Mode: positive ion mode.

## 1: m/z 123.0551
**LARGE [>33%]** 81.045 [C4H5N2+ (loss of C2H2O)], 95.060 [C5H7N2+ (loss of CO)], 123.055 [precursor]
**SMALL [<8%]** 68.050, 99.055
Assignment: Ion formula C6H7N2O+; adduct and structure open. Class: Azoles. RT = 2.5 min

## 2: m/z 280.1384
**LARGE [>33%]** 262.128 [C11H20NO6+ (loss of H2O)]
**MEDIUM [8-33%]** 196.097 [C10H14NO3+ (loss of CH8O4)], 244.118 [C11H18NO5+ (loss of 2 H2O)], 280.139 [precursor]
**SMALL [<8%]** 100.075 [C5H10NO+], 130.086 [C6H12NO2+]
Assignment: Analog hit: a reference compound | CC(CO)NC(C=O)C(O)C(O)C(O)CO | [M+H]+ | delta +42.0106 | +C2H2O. Formula C11H21NO7, [M+H]+. The scaffold is a hypothesis. RT = 2.5 min

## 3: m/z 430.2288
**LARGE [>33%]** 245.113 [C10H17N2O5+]
**MEDIUM [8-33%]** 70.065 [C4H8N+], 129.102 [C6H13N2O+], 430.229 [precursor]
**SMALL [<8%]** 186.123 [C8H16N3O2+]
Assignment: Likely formula C18H31N5O7 ([M+H]+, ion C18H32N5O7+). RT = 2.6 min.
Candidates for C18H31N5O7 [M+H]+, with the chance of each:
NCCCCC(NC(=O)CN)C(=O)N1CCCC1C(=O)NC(CCC(=O)O)C(=O)O (in silico): 19%
other: 81%

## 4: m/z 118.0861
**LARGE [>33%]** 55.055 [C4H7+ (loss of CH5NO2)], 56.050 [C3H6N+ (loss of C2H6O2)], 100.076 [C5H10NO+ (loss of H2O)], 101.060 [C5H9O2+ (loss of NH3)], 118.086 [precursor]
**MEDIUM [8-33%]** 59.049 [C3H7O+ (loss of C2H5NO)], 72.081 [C4H10N+ (loss of CH2O2)], 83.049 [C5H7O+ (loss of H2O + NH3)], 100.112
**SMALL [<8%]** 58.065 [C3H8N+ (loss of C2H4O2)], 59.073, 74.096, 82.065 [C5H8N+ (loss of 2 H2O)]
Assignment: C5H11NO2, [M+H]+: 5-aminopentanoate or an isomer (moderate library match). NCCCCC(=O)O The isomer 3-Amino-2,2-dimethylpropanoic acid (CC(C)(CN)C(=O)O) fits about as well. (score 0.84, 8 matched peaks). RT = 2.2 min

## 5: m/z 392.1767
**LARGE [>33%]** 60.045 [C2H6NO+], 105.066 [C3H9N2O2+], 216.098 [C8H14N3O4+]
**MEDIUM [8-33%]** 177.087 [C6H13N2O4+], 181.061 [C8H9N2O3+], 199.071 [C8H11N2O4+], 268.092 [C11H14N3O5+], 303.129 [C11H19N4O6+ (loss of C3H7NO2)], 374.167 [C14H24N5O7+ (loss of H2O)]
**SMALL [<8%]** 90.055 [C3H8NO2+], 159.076 [C6H11N2O3+], 164.034, 171.076, 188.103 [C7H14N3O3+], 198.087 [C8H12N3O3+], 270.108, 285.119, 286.103 [C11H16N3O6+], 287.135, 288.119, 328.113 [C13H18N3O7+ (loss of CH8N2O)], 339.129, 357.140, 375.152, 392.179 [precursor]
Assignment: Likely formula C14H25N5O8 ([M+H]+, ion C14H26N5O8+). RT = 2.6 min.
Candidates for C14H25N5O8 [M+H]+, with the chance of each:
CC(NC(=O)C(CO)NC(=O)C(CCC(N)=O)NC(=O)C(N)CO)C(=O)O (in silico): 24%
other: 76%

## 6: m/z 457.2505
**LARGE [>33%]** 457.251 [precursor]
**MEDIUM [8-33%]** 197.103 [C8H13N4O2+], 214.130 [C8H16N5O2+], 244.129 [C10H18N3O4+]
**SMALL [<8%]** 70.065 [C4H8N+], 115.087, 138.066, 140.082, 147.076 [C5H11N2O3+], 155.081 [C7H11N2O2+], 172.108 [C7H14N3O2+], 226.118, 227.102 [C10H15N2O4+], 232.140, 311.183 [C13H23N6O3+], 329.193 [C13H25N6O4+], 383.203, 412.229 [C17H30N7O5+ (loss of CH3NO)], 440.225 [C18H30N7O6+ (loss of NH3)]
Assignment: Likely formula C18H32N8O6 ([M+H]+, ion C18H33N8O6+). RT = 2.7 min.
Candidates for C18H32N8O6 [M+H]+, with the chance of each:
N=C(N)NCCCC(NC(=O)CN)C(=O)N1CCCC1C(=O)NC(CCC(N)=O)C(=O)O (in silico): 14%
other: 86%

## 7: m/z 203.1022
**LARGE [>33%]** 116.070 [C5H10NO2+ (loss of C3H5NO2)], 203.102 [precursor]
**MEDIUM [8-33%]** 60.045 [C2H6NO+], 70.065 [C4H8N+], 185.092 [C8H13N2O3+ (loss of H2O)]
**SMALL [<8%]** 157.097
Assignment: Ion formula C8H15N2O4+; adduct and structure open. RT = 2.5 min

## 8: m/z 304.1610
**LARGE [>33%]** 304.161 [precursor]
**MEDIUM [8-33%]** 158.092 [C6H12N3O2+], 175.119 [C6H15N4O2+], 286.151 [C11H20N5O4+ (loss of H2O)]
**SMALL [<8%]** 60.045 [C2H6NO+], 60.056, 62.890, 64.902, 70.065 [C4H8N+], 85.974, 112.087 [C5H10N3+], 116.071 [C5H10NO2+], 130.050 [C5H8NO3+], 173.145, 210.088 [C9H12N3O3+ (loss of C2H10N2O2)], 256.140 [C10H18N5O3+ (loss of CH4O2)]
Assignment: Likely formula C11H21N5O5 ([M+H]+, ion C11H22N5O5+). Class: Carboxylic acids and derivatives. RT = 2.6 min

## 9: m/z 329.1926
**LARGE [>33%]** 329.192 [precursor]
**MEDIUM [8-33%]** 116.070 [C5H10NO2+], 197.103 [C8H13N4O2+], 214.130 [C8H16N5O2+], 232.140 [C8H18N5O3+ (loss of C5H7NO)]
**SMALL [<8%]** 60.056, 70.065 [C4H8N+], 112.087 [C5H10N3+], 115.086 [C5H11N2O+], 127.087, 138.066, 140.082 [C6H10N3O+], 154.097 [C7H12N3O+], 155.081 [C7H11N2O2+], 157.108 [C6H13N4O+], 169.108 [C7H13N4O+], 172.108 [C7H14N3O2+], 173.092 [C7H13N2O3+], 180.076, 198.106, 215.114 [C8H15N4O3+], 253.118, 255.143, 270.144 [C12H20N3O4+ (loss of CH5N3)], 312.166 [C13H22N5O4+ (loss of NH3)]
Assignment: Likely formula C13H24N6O4 ([M+H]+, ion C13H25N6O4+). Class: Polypeptides. RT = 2.7 min.
Candidates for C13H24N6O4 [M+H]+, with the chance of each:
Arg-Gly-Pro, NC(N)=NCCCC(N)C(=O)NCC(=O)N1CCCC1C(=O)O: 49%
other: 51%

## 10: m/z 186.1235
**LARGE [>33%]** 129.102 [C6H13N2O+ (loss of C2H3NO)]
**MEDIUM [8-33%]** 138.055, 186.124 [precursor]
**SMALL [<8%]** 84.081 [C5H10N+], 114.055, 126.055 [C6H8NO2+ (loss of C2H8N2)], 139.086, 141.102, 144.065, 168.065, 169.097 [C8H13N2O2+ (loss of NH3)]
Assignment: Ion formula C8H16N3O2+; adduct and structure open. RT = 2.4 min

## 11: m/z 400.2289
**LARGE [>33%]** 400.229 [precursor]
**MEDIUM [8-33%]** 157.108 [C6H13N4O+], 244.128 [C10H18N3O4+], 254.161 [C11H20N5O2+], 383.203 [C16H27N6O5+ (loss of NH3)]
**SMALL [<8%]** 61.043, 70.065 [C4H8N+], 81.022, 112.087 [C5H10N3+], 131.063, 147.076 [C5H11N2O3+], 237.134 [C11H17N4O2+], 255.143 [C9H17N7O2+•], 272.171 [C11H22N5O3+], 294.884, 341.181 [C15H25N4O5+ (loss of CH5N3)], 382.220 [C16H28N7O4+ (loss of H2O)]
Assignment: Likely formula C16H29N7O5 ([M+H]+, ion C16H30N7O5+). RT = 2.4 min.
Candidates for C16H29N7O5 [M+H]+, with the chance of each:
Arg-Pro-Gln, NC(=O)CCC(NC(=O)C1CCCN1C(=O)C(N)CCCN=C(N)N)C(=O)O: 49%
other: 51%

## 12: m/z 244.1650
**LARGE [>33%]** 84.081 [C5H10N+], 129.102 [C6H13N2O+], 244.165 [precursor]
**MEDIUM [8-33%]** 70.065 [C4H8N+], 101.107 [C5H13N2+], 116.070 [C5H10NO2+], 147.076, 147.112 [C6H15N2O2+ (loss of C5H7NO)], 226.154 [C11H20N3O2+ (loss of H2O)], 227.138 [C11H19N2O3+ (loss of NH3)]
**SMALL [<8%]** 84.044 [C4H6NO+], 87.055 [C3H7N2O+], 115.050 [C4H7N2O2+], 130.050, 186.124, 209.128 [C11H17N2O2+ (loss of H2O + NH3)], 227.103
Assignment: Tentative: Lysylproline (C11H21N3O3, [M+H]+), NCCCCC(N)C(=O)N1CCCC1C(=O)O, or a close isomer. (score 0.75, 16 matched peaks). RT = 2.4 min

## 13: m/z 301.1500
**LARGE [>33%]** 70.065 [C4H8N+], 129.102 [C6H13N2O+], 186.123 [C8H16N3O2+], 226.118 [C10H16N3O3+ (loss of C2H5NO2)], 301.150 [precursor]
**MEDIUM [8-33%]** 115.086 [C5H11N2O+], 116.070 [C5H10NO2+], 169.097 [C8H13N2O2+], 186.087 [C7H12N3O3+], 187.071 [C7H11N2O4+], 198.123 [C9H16N3O2+], 204.098 [C7H14N3O4+ (loss of C5H7NO)], 284.123 [C12H18N3O5+ (loss of NH3)]
**SMALL [<8%]** 84.044, 84.081, 101.071, 129.066, 141.102 [C7H13N2O+], 157.060, 214.082
Assignment: Likely formula C12H20N4O5 ([M+H]+, ion C12H21N4O5+). RT = 2.4 min.
Candidates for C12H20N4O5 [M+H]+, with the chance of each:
Pro-Gln-Gly, NC(=O)CCC(NC(=O)C1CCCN1)C(=O)NCC(=O)O: 28%
other: 72%

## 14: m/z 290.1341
**LARGE [>33%]** 70.065 [C4H8N+], 157.097 [C7H13N2O2+], 185.092 [C8H13N2O3+], 203.102 [C8H15N2O4+ (loss of C3H5NO2)], 290.134 [precursor]
**MEDIUM [8-33%]** 60.045 [C2H6NO+], 106.050 [C3H8NO3+], 148.060 [C5H10NO4+], 272.122
**SMALL [<8%]** 56.050, 92.081, 115.087 [C5H11N2O+], 143.081 [C6H11N2O2+], 203.066 [C7H11N2O5+ (loss of C4H9NO)], 219.097 [C8H15N2O5+ (loss of C3H5NO)], 243.097 [C10H15N2O5+ (loss of CH5NO)]
Assignment: Likely formula C11H19N3O6 ([M+H]+, ion C11H20N3O6+). RT = 2.5 min.
Candidates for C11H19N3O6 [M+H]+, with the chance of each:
Ser-Pro-Ser, NC(CO)C(=O)N1CCCC1C(=O)NC(CO)C(=O)O: 41%
Pro-Ser-Ser, O=C(O)C(CO)NC(=O)C(CO)NC(=O)C1CCCN1: 3%
other: 56%

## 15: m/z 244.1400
**LARGE [>33%]** 112.050 [C4H6N3O+], 216.145 [C8H18N5O2+ (loss of CO)], 244.141 [precursor]
**MEDIUM [8-33%]** 60.056, 70.065 [C4H8N+], 112.087 [C5H10N3+], 113.071 [C5H9N2O+], 157.097 [C7H13N2O2+ (loss of C2H5N3O)], 181.108 [C8H13N4O+ (loss of CH5NO2)], 185.092 [C8H13N2O3+ (loss of CH5N3)], 199.119 [C8H15N4O2+ (loss of CH3NO)], 214.130 [C8H16N5O2+ (loss of CH2O)], 227.115
**SMALL [<8%]** 84.045, 84.081 [C5H10N+], 112.076 [C6H10NO+], 115.087, 129.113, 133.061, 140.071, 140.082, 141.103, 147.077 [C5H11N2O3+ (loss of C4H7N3)], 155.082 [C7H11N2O2+ (loss of C2H7N3O)], 157.109 [C6H13N4O+ (loss of C3H5NO2)], 183.125, 197.103, 200.151, 216.167, 226.130 [C9H16N5O2+ (loss of H2O)], 227.066
Assignment: Ion formula C9H18N5O3+; adduct and structure open. RT = 2.6 min

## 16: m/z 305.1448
**LARGE [>33%]** 90.055 [C3H8NO2+], 198.087 [C8H12N3O3+], 287.135 [C11H19N4O5+ (loss of H2O)]
**MEDIUM [8-33%]** 83.060 [C4H7N2+], 84.044 [C4H6NO+], 101.071 [C4H9N2O+], 126.055 [C6H8NO2+], 170.092 [C7H12N3O2+], 171.076 [C7H11N2O3+], 177.087 [C6H13N2O4+], 188.103 [C7H14N3O3+], 199.071 [C8H11N2O4+], 216.098 [C8H14N3O4+ (loss of C3H7NO2)], 269.125 [C11H17N4O4+ (loss of 2 H2O)], 270.109 [C11H16N3O5+ (loss of H2O + NH3)], 288.118 [C11H18N3O6+ (loss of NH3)]
**SMALL [<8%]** 60.045 [C2H6NO+], 129.065, 141.066, 154.049, 159.076 [C6H11N2O3+], 181.060, 187.071, 224.103, 287.102, 305.145 [precursor]
Assignment: Likely formula C11H20N4O6 ([M+H]+, ion C11H21N4O6+). RT = 2.5 min.
Candidates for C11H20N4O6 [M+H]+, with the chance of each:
Gln-Ser-Ala, CC(NC(=O)C(CO)NC(=O)C(N)CCC(N)=O)C(=O)O: 44%
other: 56%

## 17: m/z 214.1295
**LARGE [>33%]** 197.103 [C8H13N4O2+ (loss of NH3)], 214.130 [precursor]
**MEDIUM [8-33%]** 115.086 [C5H11N2O+ (loss of C3H5N3O)], 138.066 [C6H8N3O+ (loss of C2H8N2O)], 155.081 [C7H11N2O2+ (loss of CH5N3)]
**SMALL [<8%]** 60.056, 70.065 [C4H8N+], 112.087 [C5H10N3+], 113.071, 127.086 [C6H11N2O+ (loss of C2H5N3O)], 138.055, 154.097, 169.108, 172.108 [C7H14N3O2+ (loss of CH2N2)], 180.077, 186.135 [C7H16N5O+ (loss of CO)]
Assignment: Ion formula C8H16N5O2+; adduct and structure open. Possibly an in-source product of scan 15. RT = 2.7 min

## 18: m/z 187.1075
**LARGE [>33%]** 70.065 [C4H8N+], 187.108 [precursor]
**MEDIUM [8-33%]** 130.106
**SMALL [<8%]** 88.021, 129.102 [C6H13N2O+ (loss of C2H2O2)], 144.961
Assignment: Likely formula C8H14N2O3 ([M+H]+, ion C8H15N2O3+). Class: Carboxylic acids and derivatives. RT = 2.3 min.
Candidates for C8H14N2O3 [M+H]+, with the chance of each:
H-pro-ala-oh, CC(NC(=O)C1CCCN1)C(=O)O: 41%
other: 59%

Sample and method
Source: Homo sapiens
Method: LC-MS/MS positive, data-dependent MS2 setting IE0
Material: saliva
Project: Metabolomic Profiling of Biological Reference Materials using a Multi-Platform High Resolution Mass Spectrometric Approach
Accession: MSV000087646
